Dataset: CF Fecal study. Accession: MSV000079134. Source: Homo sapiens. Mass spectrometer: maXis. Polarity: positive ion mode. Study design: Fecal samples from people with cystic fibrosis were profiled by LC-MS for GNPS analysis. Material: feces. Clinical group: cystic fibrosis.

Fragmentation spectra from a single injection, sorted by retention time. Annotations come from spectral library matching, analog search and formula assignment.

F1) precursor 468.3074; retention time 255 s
95.0603 = 18 C5H7N2+, 107.0850 = 8, 109.1012 = 22 C8H13+, 110.0717 = 267 C5H8N3+, 111.0738 = 17, 112.0858 = 17, 121.1005 = 9, 125.0960 = 12 C8H13O+, 155.1078 = 14, 156.0770 = 141 C6H10N3O2+, 157.0780 = 13, 159.1158 = 10, 277.2143 = 9, 404.2929 = 9, 422.3014 = 61 C23H40N3O4+ (CH2O2 lost), 423.3055 = 24, 468.3071 = 1000 C24H42N3O6+ (precursor)
Result: Likely formula C24H41N3O6 ([M+H]+, ion C24H42N3O6+).

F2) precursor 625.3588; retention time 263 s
166.0857 = 59 C9H12NO2+, 180.1047 = 47, 210.1129 = 39, 289.1561 = 63 C16H21N2O3+, 289.9395 = 41, 301.1547 = 245 C17H21N2O3+, 302.1597 = 61, 303.1683 = 45, 305.1451 = 46 C11H21N4O6+, 319.1610 = 72 C12H23N4O6+, 329.1465 = 108 C13H21N4O6+, 330.1523 = 73, 343.1640 = 253 C19H23N2O4+, 344.1723 = 622 C19H24N2O4+•, 345.1761 = 190, 393.9665 = 53, 409.2319 = 42 C21H33N2O6+, 468.2482 = 798 C26H34N3O5+ (C8H15NO2 lost), 469.2524 = 292, 470.2581 = 39, 500.2675 = 38, 540.0032 = 61, 593.3323 = 1000 C33H45N4O6+ (CH4O lost), 594.3377 = 361, 595.3400 = 112, 622.0270 = 544, 623.0306 = 195, 625.3587 = 486 C34H49N4O7+ (precursor)
Result: Likely formula C34H48N4O7 ([M+H]+, ion C34H49N4O7+). Likely class: Tetrapyrroles and derivatives.

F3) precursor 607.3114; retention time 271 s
120.0788 = 43, 124.0763 = 59 C7H10NO+, 138.0898 = 69, 150.0886 = 37, 164.0697 = 98 C9H10NO2+, 166.0833 = 60, 180.1020 = 304 C10H14NO2+, 181.1076 = 65, 197.0390 = 44, 287.1355 = 131 C11H19N4O5+, 288.1453 = 70 C13H22NO6+, 290.1587 = 39, 301.1540 = 302 C17H21N2O3+, 302.1604 = 71 C14H24NO6+, 303.1699 = 237 C17H23N2O3+, 304.1726 = 81, 315.1349 = 98 C17H19N2O4+, 316.1371 = 57, 317.1485 = 1000 C17H21N2O4+, 318.1546 = 298, 383.1134 = 52 C21H19O7+, 482.2248 = 109, 483.2299 = 45, 485.2393 = 40, 595.3467 = 42, 604.3937 = 43, 605.2921 = 49, 607.3110 = 231 C33H43N4O7+ (precursor)
Result: Likely formula C33H42N4O7 ([M+H]+, ion C33H43N4O7+). Likely class: Tetrapyrroles and derivatives.
Ranked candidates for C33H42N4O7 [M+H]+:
C=CC1=C(C)C(Cc2[nH]c(Cc3[nH]c(C=C4NC(=O)C(C)C4CC)c(C)c3CCC(=O)O)c(CC(O)C(=O)O)c2C)NC1=O, p=8%
C=CC1=C(C)C(Cc2[nH]c(Cc3[nH]c(C=C4NC(=O)C(C)C4CCO)c(C)c3CCC(=O)O)c(CCC(=O)O)c2C)NC1=O, p=4%
C=CC1=C(C)C(Cc2[nH]c(Cc3[nH]c(C=C4NC(=O)C(C)C4C(C)O)c(C)c3CCC(=O)O)c(CCC(=O)O)c2C)NC1=O, p=4%
CC=C1C(=O)NC(Cc2[nH]c(Cc3[nH]c(C=C4NC(=O)C(C)C4CC)c(C)c3CCC(=O)O)c(CCC(=O)O)c2C)C1=CO, p=3%
something else, p=81%

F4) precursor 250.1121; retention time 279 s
107.0358 = 56 C4H3N4+ (C7H13NS lost), 134.0470 = 315 C5H4N5+ (C6H12S lost), 149.9999 = 71, 152.0545 = 47, 165.0231 = 129 C6H5N4S+ (C5H11N lost), 167.0218 = 36, 182.0490 = 1000 C6H8N5S+ (C5H8 lost), 183.0561 = 69, 184.0470 = 45, 194.0484 = 82 C7H8N5S+ (C4H8 lost), 250.1121 = 514 C11H16N5S+ (precursor)
Result: Likely formula C11H15N5S ([M+H]+, ion C11H16N5S+). Likely class: Imidazopyrimidines.
Ranked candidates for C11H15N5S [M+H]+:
N-(3-methylbut-2-enyl)-2-methylsulfanyl-7H-purin-6-amine, CSc1nc(NCC=C(C)C)c2[nH]cnc2n1, p=34%
something else, p=66%

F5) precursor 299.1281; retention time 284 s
105.0712 = 173, 107.0486 = 1000 C7H7O+ (C11H12O3 lost), 108.0541 = 83, 117.0697 = 79, 119.0491 = 70 C8H7O+ (C10H12O3 lost), 121.0666 = 169, 131.0484 = 67 C9H7O+ (C9H12O3 lost), 133.0653 = 935 C9H9O+ (C9H10O3 lost), 134.0668 = 121, 144.0568 = 78, 145.0649 = 457 C10H9O+ (C8H10O3 lost), 146.0689 = 94, 149.0595 = 156 C9H9O2+ (C9H10O2 lost), 159.0817 = 115, 161.0600 = 78 C10H9O2+ (C8H10O2 lost), 190.0303 = 73, 235.1104 = 98 C17H15O+ (CH2O2 + H2O lost), 245.0967 = 174 C18H13O+ (3 H2O lost), 246.0946 = 77, 248.2470 = 81, 253.1235 = 210 C17H17O2+ (CH2O2 lost), 257.2494 = 108, 263.1069 = 470 C18H15O2+ (2 H2O lost), 264.1065 = 75, 265.2484 = 115, 281.1167 = 559 C18H17O3+ (H2O lost), 282.1216 = 165, 299.1291 = 331 C18H19O4+ (precursor)
Result: Tentative: Enterolactone (C18H18O4, [M+H]+), O=C1OCC(Cc2cccc(O)c2)C1Cc1cccc(O)c1, or a close isomer. (Furanoid lignans)

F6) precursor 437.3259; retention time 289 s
119.0860 = 165 C9H11+, 133.1007 = 139 C10H13+, 143.0839 = 134, 145.1003 = 145 C11H13+, 147.1146 = 156, 157.1024 = 195, 159.1188 = 194, 161.1325 = 136 C12H17+, 171.1151 = 190, 175.1470 = 138, 199.1481 = 135 C15H19+, 213.1639 = 259 C16H21+, 225.1615 = 138, 231.1733 = 163 C16H23O+, 251.1794 = 125, 283.2032 = 118, 347.2745 = 148 C26H35+ (H10O5 lost), 363.2657 = 139, 365.2823 = 748 C26H37O+ (H8O4 lost), 366.2900 = 231 C26H38O+•, 381.2812 = 175, 383.2927 = 638 C26H39O2+ (3 H2O lost), 384.2974 = 123, 399.2880 = 223, 401.3036 = 1000 C26H41O3+ (2 H2O lost), 402.3050 = 209, 419.3161 = 323 C26H43O4+ (H2O lost), 437.3255 = 338 C26H45O5+ (precursor)
Result: The ion is C26H45O5+. Likely class: Steroids and steroid derivatives.

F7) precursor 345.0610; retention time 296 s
137.0239 = 65 C7H5O3+, 160.0512 = 21, 220.0358 = 21, 228.0402 = 27, 256.0366 = 43, 257.0426 = 33, 259.0213 = 16, 272.0317 = 23, 273.0392 = 69 C14H9O6+ (C3H4O2 lost), 274.0461 = 21, 285.0370 = 29, 300.0271 = 23, 301.0341 = 40 C15H9O7+ (C2H4O lost), 302.0421 = 75 C15H10O7+•, 329.0289 = 90 C16H9O8+ (CH4 lost), 330.0373 = 537 C16H10O8+•, 331.0383 = 81, 332.0408 = 25, 345.0608 = 1000 C17H13O8+ (precursor)
Result: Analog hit: 3-O-methylquercetin | COc1c(-c2ccc(O)c(O)c2)oc2cc(O)cc(O)c2c1=O | [M+H]+ | delta +27.9949 | +CO. That gives C17H12O8 ([M+H]+). The formula is firmer than the structure.

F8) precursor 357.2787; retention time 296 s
95.0865 = 50 C7H11+, 107.0852 = 70 C8H11+, 109.1004 = 77 C8H13+, 119.0850 = 100 C9H11+, 126.0891 = 53, 131.0849 = 47 C10H11+, 133.1012 = 67 C10H13+, 135.1163 = 94 C10H15+, 145.0995 = 94, 147.1139 = 82, 149.1338 = 48, 153.0925 = 47, 159.1167 = 92 C12H15+ (C12H22O2 lost), 161.1320 = 44 C12H17+ (C12H20O2 lost), 163.1503 = 43, 175.1489 = 68 C13H19+ (C11H18O2 lost), 195.1410 = 44, 199.1489 = 48 C15H19+ (C9H18O2 lost), 201.1638 = 48 C15H21+ (C9H16O2 lost), 211.1478 = 61 C16H19+ (C8H18O2 lost), 213.1632 = 52 C16H21+ (C8H16O2 lost), 215.1798 = 49 C16H23+ (C8H14O2 lost), 221.1553 = 107, 225.1620 = 74, 247.1698 = 159 C16H23O2+ (C8H14 lost), 261.1823 = 109, 355.2588 = 109, 357.2787 = 1000 C24H37O2+ (precursor)
Result: The ion is C24H37O2+.

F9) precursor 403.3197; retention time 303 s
105.0723 = 55, 121.1030 = 49, 143.0854 = 55 C11H11+, 145.0994 = 118, 147.1157 = 86, 149.1323 = 84 C11H17+, 159.1165 = 186 C12H15+, 161.1322 = 95 C12H17+, 171.1180 = 72, 199.1480 = 75 C15H19+, 201.1645 = 89 C15H21+, 213.1626 = 93 C16H21+ (C10H22O3 lost), 215.1800 = 66 C16H23+ (C10H20O3 lost), 226.2150 = 130, 227.1810 = 63, 229.1951 = 64 C17H25+ (C9H18O3 lost), 239.1789 = 89, 253.1948 = 106, 254.1972 = 84, 255.2077 = 52, 257.1912 = 83 C18H25O+ (C8H18O2 lost), 323.2703 = 60, 349.2876 = 119 C26H37+ (3 H2O lost), 367.2966 = 148, 385.3090 = 1000 C26H41O2+ (H2O lost), 386.3148 = 267, 401.3091 = 60, 403.3216 = 294 C26H43O3+ (precursor)
Result: The ion is C26H43O3+. Likely class: Steroids and steroid derivatives.

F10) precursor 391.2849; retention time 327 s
105.0696 = 58 C8H9+, 107.0847 = 81 C8H11+, 119.0851 = 89 C9H11+, 121.1006 = 66 C9H13+, 133.1014 = 96 C10H13+, 145.1009 = 95 C11H13+, 147.1167 = 160 C11H15+, 149.1326 = 53 C11H17+, 157.1005 = 56 C12H13+, 159.1168 = 109 C12H15+, 161.1329 = 156 C12H17+, 173.1326 = 72 C13H17+, 187.1483 = 55 C14H19+, 199.1475 = 104 C15H19+ (C9H20O4 lost), 201.1641 = 108 C15H21+ (C9H18O4 lost), 213.1641 = 96 C16H21+ (C8H18O4 lost), 215.1793 = 133 C16H23+ (C8H16O4 lost), 227.1788 = 53 C17H23+ (C7H16O4 lost), 229.1572 = 47, 309.2580 = 178 C23H33+ (CH6O4 lost), 327.2690 = 414 C23H35O+ (CH2O2 + H2O lost), 328.2722 = 95, 337.2531 = 167 C24H33O+ (3 H2O lost), 355.2638 = 859 C24H35O2+ (2 H2O lost), 356.2664 = 175, 373.2740 = 1000 C24H37O3+ (H2O lost), 374.2775 = 191, 391.2841 = 166 C24H39O4+ (precursor)
Result: Level 2: 12-Ketolithocholic acid | C24H38O4 | [M+H]+ | CC(CCC(=O)O)C1CCC2C3CCC4CC(O)CCC4(C)C3CC(=O)C12C. Compound class: Lipids and lipid-like molecules / Steroids and steroid derivatives.

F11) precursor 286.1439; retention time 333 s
95.0855 = 27 C7H11+ (C10H9NO3 lost), 115.0534 = 163 C9H7+ (C8H13NO3 lost), 117.0729 = 38, 135.0432 = 130 C8H7O2+ (C9H13NO lost), 143.0478 = 173, 144.0541 = 76, 150.0886 = 60, 151.0984 = 69 C9H13NO+•, 159.0438 = 139 C10H7O2+ (C7H13NO lost), 159.1149 = 44, 159.9802 = 36, 161.0627 = 27, 171.0446 = 125 C11H7O2+ (C6H13NO lost), 172.0442 = 45, 173.0592 = 114 C11H9O2+ from *C=CC=Cc1ccc2c(c1)OCO2, 201.0551 = 625 C12H9O3+ from *C(=O)C=CC=Cc1ccc2c(c1)OCO2, 202.0581 = 121, 244.1194 = 29, 284.2952 = 46, 286.1436 = 1000 C17H20NO3+ (precursor)
Result: Piperine, O=C(C=CC=Cc1ccc2c(c1)OCO2)N1CCCCC1; C17H19NO3, [M+H]+. No standard was run. Likely class: Benzodioxoles.
Ranked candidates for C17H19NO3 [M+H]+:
Piperine, O=C(C=CC=Cc1ccc2c(c1)OCO2)N1CCCCC1, p=92%
something else, p=8%

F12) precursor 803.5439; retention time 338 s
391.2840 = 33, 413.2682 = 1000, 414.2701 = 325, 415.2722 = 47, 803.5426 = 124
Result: The ion is C48H76NaO8+. Likely class: Steroids and steroid derivatives.

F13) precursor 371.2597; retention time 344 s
107.0855 = 85 C8H11+, 131.0834 = 100, 133.1045 = 84, 143.0866 = 107, 145.1003 = 322 C11H13+, 147.1169 = 601 C11H15+, 148.1178 = 100, 159.1168 = 140 C12H15+, 160.1206 = 81, 161.1328 = 106 C12H17+, 165.1271 = 81 C11H17O+, 169.1021 = 102, 171.1134 = 77, 173.1329 = 93 C13H17+ (C11H18O3 lost), 185.1325 = 178 C14H17+ (C10H18O3 lost), 197.1323 = 167 C15H17+ (C9H18O3 lost), 199.1465 = 267, 211.1485 = 116 C16H19+ (C8H16O3 lost), 213.1642 = 109 C16H21+ (C8H14O3 lost), 268.2627 = 447, 269.2659 = 127, 307.2393 = 137, 325.2516 = 1000 C23H33O+ (CH2O2 lost), 326.2567 = 157, 335.2337 = 155, 353.2475 = 399 C24H33O2+ (H2O lost), 354.2514 = 172, 371.2574 = 757 C24H35O3+ (precursor)
Result: The ion is C24H35O3+. Likely class: Steroids and steroid derivatives. May be an in-source fragment.

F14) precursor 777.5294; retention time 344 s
147.1160 = 39, 307.2415 = 50 C23H31+, 325.2526 = 422 C23H33O+, 326.2554 = 121, 335.2355 = 51 C24H31O+, 353.2471 = 142 C24H33O2+, 354.2510 = 54, 371.2585 = 805 C24H35O3+, 372.2617 = 233, 373.2656 = 38, 387.2147 = 48 C23H31O5+, 389.2692 = 1000 C24H37O4+, 390.2726 = 238, 391.2740 = 31
Result: The ion is C48H73O8+. Likely class: Steroids and steroid derivatives.

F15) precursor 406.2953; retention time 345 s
119.0852 = 37, 121.0998 = 49, 145.1002 = 107 C11H13+, 147.1161 = 221 C11H15+, 151.0725 = 39, 157.1031 = 45, 159.1185 = 48, 161.1316 = 67 C12H17+, 185.1334 = 39, 197.1323 = 56 C15H17+, 199.1475 = 94 C15H19+, 211.1478 = 61 C16H19+ (C8H21NO4 lost), 213.1647 = 81 C16H21+ (C8H19NO4 lost), 229.1546 = 47, 231.1780 = 39, 307.2411 = 52 C23H31+ (CH9NO4 lost), 325.2510 = 336 C23H33O+ (CH7NO3 lost), 326.2531 = 75, 335.2348 = 54, 353.2458 = 189 C24H33O2+ (2 H2O + NH3 lost), 354.2539 = 39, 370.2702 = 40, 371.2585 = 1000 C24H35O3+ (H2O + NH3 lost), 372.2606 = 304, 373.2628 = 80, 389.2683 = 488 C24H37O4+ (NH3 lost), 390.2713 = 90, 406.2917 = 53 C24H40NO4+ (precursor)
Result: The ion is C24H40NO4+. Likely class: Steroids and steroid derivatives.

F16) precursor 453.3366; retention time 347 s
109.1025 = 89, 119.0861 = 94 C9H11+, 121.1003 = 216 C9H13+, 133.1017 = 84 C10H13+, 135.1153 = 84, 145.1008 = 144 C11H13+, 159.1162 = 127 C12H15+, 161.1302 = 95, 173.1313 = 157, 175.1472 = 156 C13H19+, 176.1479 = 70, 177.1621 = 161, 187.1470 = 285, 189.1631 = 135 C14H21+, 201.1638 = 480 C15H21+, 202.1696 = 70, 203.1792 = 85 C15H23+, 205.1590 = 1000 C14H21O+, 206.1623 = 153, 231.2100 = 68 C17H27+, 247.1686 = 186 C16H23O2+, 407.3305 = 651 C29H43O+ (CH2O2 lost), 408.3327 = 222, 409.3340 = 110, 415.3192 = 86 C27H43O3+ (C3H2 lost), 435.3229 = 95, 436.3315 = 75, 453.3352 = 185 C30H45O3+ (precursor)
Result: The ion is C30H45O3+. Likely class: Prenol lipids.

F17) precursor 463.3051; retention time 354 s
107.0864 = 68 C8H11+, 129.0714 = 80, 133.1010 = 70 C10H13+, 143.0848 = 118 C11H11+, 144.0918 = 60, 145.1023 = 90, 147.1184 = 70, 159.1173 = 183 C12H15+, 160.1201 = 71, 173.1335 = 93, 185.1319 = 76 C14H17+, 187.1458 = 69, 197.1320 = 148 C15H17+, 198.1428 = 59, 199.1465 = 107, 213.1633 = 69 C16H21+, 253.1952 = 669 C19H25+, 254.2004 = 239, 271.2052 = 1000 C19H27O+ (C8H16O5 lost), 272.2094 = 196, 273.2105 = 69, 289.2158 = 330 C19H29O2+ (C8H14O4 lost), 290.2187 = 88, 357.2759 = 78, 427.2868 = 60, 428.2838 = 76, 446.3469 = 76, 463.3055 = 789 C27H43O6+ (precursor)
Result: Likely formula C27H42O6 ([M+H]+, ion C27H43O6+).

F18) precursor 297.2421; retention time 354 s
95.0832 = 67, 105.0725 = 103, 107.0834 = 81, 121.0977 = 92, 123.1146 = 110, 132.0925 = 80, 135.1156 = 121, 147.1173 = 215 C11H15+ (C7H18O3 lost), 148.1183 = 51, 149.1025 = 78, 153.1269 = 61 C10H17O+ (C8H16O2 lost), 159.1142 = 53, 161.1330 = 164 C12H17+ (C6H16O3 lost), 163.1493 = 130, 165.1278 = 108 C11H17O+ (C7H16O2 lost), 167.1476 = 84, 169.1252 = 57, 173.1353 = 64, 233.2216 = 53, 243.2110 = 227 C18H27+ (3 H2O lost), 247.2407 = 65, 257.2503 = 76, 261.2211 = 230 C18H29O+ (2 H2O lost), 262.2246 = 155, 265.2561 = 66, 279.2322 = 1000 C18H31O2+ (H2O lost), 280.2347 = 182, 297.2421 = 195 C18H33O3+ (precursor)
Result: Likely formula C18H32O3 ([M+H]+, ion C18H33O3+).

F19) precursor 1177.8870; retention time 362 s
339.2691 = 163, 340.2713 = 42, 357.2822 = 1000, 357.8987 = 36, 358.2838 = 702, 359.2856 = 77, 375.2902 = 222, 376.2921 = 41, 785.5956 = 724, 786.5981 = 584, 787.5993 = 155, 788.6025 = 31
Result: Unknown.

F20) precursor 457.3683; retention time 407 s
95.0860 = 195 C7H11+, 107.0853 = 196 C8H11+, 109.1013 = 217 C8H13+, 119.0849 = 168 C9H11+, 121.1012 = 267 C9H13+, 123.1177 = 150 C9H15+, 133.1011 = 270 C10H13+, 135.1170 = 301 C10H15+, 145.1013 = 163 C11H13+, 147.1162 = 240 C11H15+, 149.1322 = 256 C11H17+, 159.1163 = 216 C12H15+, 161.1314 = 250, 173.1320 = 215 C13H17+, 175.1483 = 164 C13H19+, 177.1639 = 169 C13H21+, 189.1630 = 233 C14H21+, 193.1579 = 172, 201.1643 = 185 C15H21+, 219.1734 = 248 C15H23O+, 245.1905 = 163 C17H25O+, 263.1998 = 263, 313.2725 = 264, 314.2767 = 203, 421.3463 = 406 C30H45O+ (2 H2O lost), 439.3575 = 713 C30H47O2+ (H2O lost), 440.3589 = 198, 457.3678 = 1000 C30H49O3+ (precursor)
Result: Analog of 2a-Acetoxy-3,22-stictandione (CC(=O)OC1CC2(C)C(CCC3(C)C2CCC2C4(C)CCC(C)(C)C(=O)C4CCC23C)C(C)(C)C1=O); mass difference -42.0106, -C2H2O. Likely C30H48O3, observed as [M+H]+. The formula is firmer than the structure.

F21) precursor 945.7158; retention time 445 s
163.1096 = 90, 175.1482 = 152 C13H19+, 177.1631 = 127 C13H21+, 187.1483 = 132 C14H19+, 189.1632 = 329 C14H21+, 191.1791 = 113 C14H23+, 201.1640 = 172 C15H21+, 203.1791 = 411 C15H23+, 204.1781 = 101, 205.1578 = 1000 C14H21O+, 205.1948 = 95 C15H25+, 206.1624 = 190, 207.1736 = 342 C14H23O+, 208.1770 = 129, 249.1854 = 161 C16H25O2+, 313.2528 = 112 C22H33O+, 339.2663 = 129 C24H35O+, 391.3412 = 92 C22H47O5+, 409.3461 = 684 C29H45O+, 410.3458 = 245, 427.3569 = 234 C29H47O2+, 437.3424 = 391 C30H45O2+, 438.3419 = 189, 455.3513 = 629 C30H47O3+, 456.3544 = 292, 473.3621 = 976 C30H49O4+, 474.3651 = 201, 475.3677 = 108
Result: The ion is C60H97O8+. Likely class: Prenol lipids.

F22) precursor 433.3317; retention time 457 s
107.0864 = 30 C8H11+, 119.0838 = 21, 121.0997 = 31, 133.1011 = 56 C10H13+, 135.1172 = 44 C10H15+, 145.1003 = 60 C11H13+, 147.1172 = 243 C11H15+, 148.1203 = 36, 159.1174 = 96 C12H15+, 160.1219 = 24, 161.1321 = 135 C12H17+, 163.1120 = 20, 173.1326 = 104 C13H17+, 187.1480 = 26, 199.1479 = 27 C15H19+, 255.2110 = 656 C19H27+ (C8H18O4 lost), 256.2150 = 162, 273.2217 = 578 C19H29O+ (C8H16O3 lost), 274.2253 = 142, 357.2797 = 43 C24H37O2+ (C3H8O2 lost), 415.3210 = 349 C27H43O3+ (H2O lost), 416.3234 = 89, 433.3311 = 1000 C27H45O4+ (precursor)
Result: The ion is C27H45O4+.
